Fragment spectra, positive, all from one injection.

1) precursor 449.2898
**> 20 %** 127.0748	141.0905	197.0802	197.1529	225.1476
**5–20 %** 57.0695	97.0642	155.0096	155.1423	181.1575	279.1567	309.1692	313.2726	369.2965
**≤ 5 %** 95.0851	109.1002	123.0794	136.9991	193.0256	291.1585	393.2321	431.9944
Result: Ion formula C26H41O6+; adduct and structure open. Confidence 0.91. It comes off at 10.6 min.
Peaks: 57.0695 C4H9+; 97.0642 C6H9O+; 109.1002 C8H13+; 123.0794 C8H11O+; 127.0748 C7H11O2+; 141.0905 C8H13O2+; 155.1423 C10H19O+; 181.1575 C12H21O+; 197.0802 C10H13O4+; 197.1529 C12H21O2+; 225.1476 C13H21O3+; 309.1692 C17H25O5+; 313.2726 C19H37O3+

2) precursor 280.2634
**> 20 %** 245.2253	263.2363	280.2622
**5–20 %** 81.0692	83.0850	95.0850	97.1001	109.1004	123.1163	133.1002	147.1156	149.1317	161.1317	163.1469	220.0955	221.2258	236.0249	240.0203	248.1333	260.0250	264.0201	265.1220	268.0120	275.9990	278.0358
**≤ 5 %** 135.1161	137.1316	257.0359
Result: Ion formula C18H34NO+; adduct and structure open. Confidence 0.98. It comes off at 10.7 min.
Peaks: 81.0692 C6H9+; 83.0850 C6H11+; 95.0850 C7H11+; 97.1001 C7H13+; 109.1004 C8H13+; 123.1163 C9H15+; 133.1002 C10H13+; 135.1161 C10H15+; 137.1316 C10H17+; 147.1156 C11H15+; 149.1317 C11H17+; 163.1469 C12H19+; 221.2258 C16H29+; 245.2253 C18H29+; 263.2363 C18H31O+; 280.2622 C18H34NO+ (precursor)

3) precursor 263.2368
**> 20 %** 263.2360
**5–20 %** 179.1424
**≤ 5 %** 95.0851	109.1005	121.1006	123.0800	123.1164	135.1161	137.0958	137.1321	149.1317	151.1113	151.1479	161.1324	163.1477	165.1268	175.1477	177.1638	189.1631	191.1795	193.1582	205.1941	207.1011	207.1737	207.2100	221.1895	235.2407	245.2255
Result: Ion formula C18H31O+; adduct and structure open. Confidence 1.00. May be an in-source fragment of scan 2. It comes off at 10.7 min.
Peaks: 95.0851 C7H11+; 109.1005 C8H13+; 121.1006 C9H13+; 123.0800 C8H11O+; 123.1164 C9H15+; 135.1161 C10H15+; 137.0958 C9H13O+; 137.1321 C10H17+; 149.1317 C11H17+; 151.1113 C10H15O+; 151.1479 C11H19+; 161.1324 C12H17+; 163.1477 C12H19+; 165.1268 C11H17O+; 175.1477 C13H19+; 177.1638 C13H21+; 179.1424 C12H19O+; 189.1631 C14H21+; 191.1795 C14H23+; 193.1582 C13H21O+; 205.1941 C15H25+; 207.1737 C14H23O+; 207.2100 C15H27+; 221.1895 C15H25O+; 235.2407 C17H31+; 245.2255 C18H29+; 263.2360 C18H31O+ (precursor)

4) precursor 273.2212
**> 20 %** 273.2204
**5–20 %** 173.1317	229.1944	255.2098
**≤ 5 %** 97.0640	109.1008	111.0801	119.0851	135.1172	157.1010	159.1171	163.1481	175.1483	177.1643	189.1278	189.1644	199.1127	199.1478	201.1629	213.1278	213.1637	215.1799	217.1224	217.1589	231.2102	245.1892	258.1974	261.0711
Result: Ion formula C19H29O+; adduct and structure open. Confidence 1.00. It comes off at 10.7 min.
Peaks: 97.0640 C6H9O+; 109.1008 C8H13+; 111.0801 C7H11O+; 119.0851 C9H11+; 135.1172 C10H15+; 157.1010 C12H13+; 159.1171 C12H15+; 163.1481 C12H19+; 173.1317 C13H17+; 175.1483 C13H19+; 199.1478 C15H19+; 201.1629 C15H21+; 213.1637 C16H21+; 229.1944 C17H25+; 231.2102 C17H27+; 245.1892 C17H25O+; 255.2098 C19H27+; 258.1974 C18H26O+•; 273.2204 C19H29O+ (precursor)

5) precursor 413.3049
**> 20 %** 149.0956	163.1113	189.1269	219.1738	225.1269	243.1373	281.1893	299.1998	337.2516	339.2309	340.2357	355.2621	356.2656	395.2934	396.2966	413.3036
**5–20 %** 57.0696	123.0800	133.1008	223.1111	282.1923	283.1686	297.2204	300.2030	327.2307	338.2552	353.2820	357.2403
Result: Ion formula C27H41O3+; adduct and structure open. Confidence 1.00. It comes off at 10.8 min.
Peaks: 57.0696 C4H9+; 123.0800 C8H11O+; 133.1008 C10H13+; 149.0956 C10H13O+; 163.1113 C11H15O+; 189.1269 C13H17O+; 219.1738 C15H23O+; 223.1111 C16H15O+; 225.1269 C16H17O+; 243.1373 C16H19O2+; 281.1893 C20H25O+; 283.1686 C19H23O2+; 297.2204 C21H29O+; 299.1998 C20H27O2+; 327.2307 C22H31O2+; 337.2516 C24H33O+; 339.2309 C23H31O2+; 353.2820 C25H37O+; 355.2621 C24H35O2+; 357.2403 C23H33O3+; 395.2934 C27H39O2+; 413.3036 C27H41O3+ (precursor)

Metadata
Source given for the study: environmental samples
Mass spectrometer: LTQ Orbitrap Elite
Extract: PPL solid-phase extraction
Material: seawater or river water
Setting: pier ocean water
Latitude and longitude as deposited: 32.87 N, 117.26 W
Method: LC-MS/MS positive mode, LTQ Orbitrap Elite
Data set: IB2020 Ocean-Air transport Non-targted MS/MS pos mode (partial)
